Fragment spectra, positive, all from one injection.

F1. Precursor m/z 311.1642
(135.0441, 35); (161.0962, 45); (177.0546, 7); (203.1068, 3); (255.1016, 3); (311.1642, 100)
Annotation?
Putatively Avobenzone (C20H22O3, [M+H]+): COc1ccc(C(=O)CC(=O)c2ccc(C(C)(C)C)cc2)cc1. (Phenylpropanoids and polyketides / Linear 1,3-diarylpropanoids). Elutes at 1289 s.

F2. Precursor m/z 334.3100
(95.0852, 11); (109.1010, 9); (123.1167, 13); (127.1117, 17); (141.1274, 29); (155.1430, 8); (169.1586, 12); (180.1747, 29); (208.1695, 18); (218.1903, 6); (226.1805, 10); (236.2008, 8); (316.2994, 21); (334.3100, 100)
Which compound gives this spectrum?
Main product ions: 316.2994 C22H38N+, 180.1747 C12H22N+, 141.1274 C9H17O+. The ion is C22H40NO+. Elutes at 1557 s.

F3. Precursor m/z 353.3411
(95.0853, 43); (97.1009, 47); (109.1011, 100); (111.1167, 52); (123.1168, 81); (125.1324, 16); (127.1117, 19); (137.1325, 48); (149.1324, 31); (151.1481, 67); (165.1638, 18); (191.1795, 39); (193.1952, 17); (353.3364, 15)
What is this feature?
Ion C23H45O2+, likely [M+H]+ of C23H44O2; structure open. Elutes at 1447 s.

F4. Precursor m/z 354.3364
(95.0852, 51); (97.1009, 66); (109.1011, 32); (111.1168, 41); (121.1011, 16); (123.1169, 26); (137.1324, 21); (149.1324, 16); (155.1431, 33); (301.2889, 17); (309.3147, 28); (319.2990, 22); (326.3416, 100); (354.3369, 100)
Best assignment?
The ion is C22H44NO2+. Elutes at 1435 s.

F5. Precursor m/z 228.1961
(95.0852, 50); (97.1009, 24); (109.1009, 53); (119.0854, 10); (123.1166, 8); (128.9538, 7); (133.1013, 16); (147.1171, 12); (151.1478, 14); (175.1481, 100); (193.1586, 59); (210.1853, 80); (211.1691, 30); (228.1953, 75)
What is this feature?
The ion is C13H26NO2+. Likely class: Fatty Acyls. Elutes at 1286 s.

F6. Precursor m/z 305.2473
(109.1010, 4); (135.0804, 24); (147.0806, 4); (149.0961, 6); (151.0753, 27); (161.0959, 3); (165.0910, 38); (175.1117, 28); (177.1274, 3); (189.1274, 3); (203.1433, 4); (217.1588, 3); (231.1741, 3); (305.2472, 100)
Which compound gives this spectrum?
Fragments: 175.1117 C12H15O+, 165.0910 C10H13O2+. The ion is C20H33O2+. Elutes at 1566 s.

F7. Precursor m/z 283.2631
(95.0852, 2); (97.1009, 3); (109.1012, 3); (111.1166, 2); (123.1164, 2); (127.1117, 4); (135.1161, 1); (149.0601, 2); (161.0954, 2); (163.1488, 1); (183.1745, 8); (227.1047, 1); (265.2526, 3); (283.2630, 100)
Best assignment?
Peaks explained: 183.1745 C12H23O+, 127.1117 C8H15O+, 109.1012 C8H13+. Ion C18H35O2+, likely [M+H]+ of C18H34O2; structure open. Elutes at 1456 s.

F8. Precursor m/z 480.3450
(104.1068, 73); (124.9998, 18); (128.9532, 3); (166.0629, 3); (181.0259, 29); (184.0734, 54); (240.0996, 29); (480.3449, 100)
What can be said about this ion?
Ion C24H51NO6P+, likely [M+H]+ of C24H50NO6P; structure open. Likely class: Glycerophospholipids. Elutes at 1347 s.

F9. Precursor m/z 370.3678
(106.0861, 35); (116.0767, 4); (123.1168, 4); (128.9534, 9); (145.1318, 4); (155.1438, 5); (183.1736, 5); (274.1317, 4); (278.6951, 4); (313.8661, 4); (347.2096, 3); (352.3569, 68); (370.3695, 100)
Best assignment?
Fragment formulas: 352.3569 C23H46NO+, 183.1736 C12H23O+, 155.1438 C10H19O+. The ion is C23H48NO2+. Elutes at 1472 s.

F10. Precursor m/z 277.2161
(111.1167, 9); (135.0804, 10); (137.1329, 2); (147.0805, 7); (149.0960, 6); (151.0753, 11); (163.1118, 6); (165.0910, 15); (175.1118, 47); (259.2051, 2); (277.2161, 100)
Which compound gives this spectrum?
Peaks explained: 175.1118 C12H15O+, 165.0910 C10H13O2+, 151.0753 C9H11O2+, 147.0805 C10H11O+, 135.0804 C9H11O+, 111.1167 C8H15+. The ion is C18H29O2+. Elutes at 1373 s.

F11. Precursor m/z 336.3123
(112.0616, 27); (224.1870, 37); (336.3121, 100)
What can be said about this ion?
Ion C19H38N5+, likely [M+H]+ of C19H37N5; structure open. Likely class: Triazines. Elutes at 1427 s.
Structure candidates for C19H37N5 [M+H]+, most likely first: CC(C)(C)CC(C)(C)Nc1ncnc(NC(C)(C)CC(C)(C)C)n1 (0.39) | 2-N,4-N-bis(2-ethylhexyl)-1,3,5-triazine-2,4-diamine, CCCCC(CC)CNc1ncnc(NCC(CC)CCCC)n1 (0.06) | CCC(C)(C)C(C)(C)Nc1ncnc(NC(C)(C)C(C)(C)CC)n1 (0.05) | other (0.50)

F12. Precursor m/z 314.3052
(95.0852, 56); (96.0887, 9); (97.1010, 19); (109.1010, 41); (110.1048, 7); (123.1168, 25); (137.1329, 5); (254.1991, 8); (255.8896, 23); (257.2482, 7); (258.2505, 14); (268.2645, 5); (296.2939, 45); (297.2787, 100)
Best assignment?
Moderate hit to Heptadecanoyl Ethanolamide, CCCCCCCCCCCCCCCCC(=O)NCCO; C19H39NO2 as [M+H]+. The formula is firmer than the structure. Shorthand NAE 17:0. Chain isomers are possible. Compound class: Organonitrogen compounds. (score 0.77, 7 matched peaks). Elutes at 1507 s.

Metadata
Source: Homo sapiens
Acquired on: LTQ Orbitrap Velos
Time: 36 h
Method: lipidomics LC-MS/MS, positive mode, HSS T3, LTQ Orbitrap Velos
Material: primary lung fibroblasts
Treatment: mock infection (no virus)
Dataset: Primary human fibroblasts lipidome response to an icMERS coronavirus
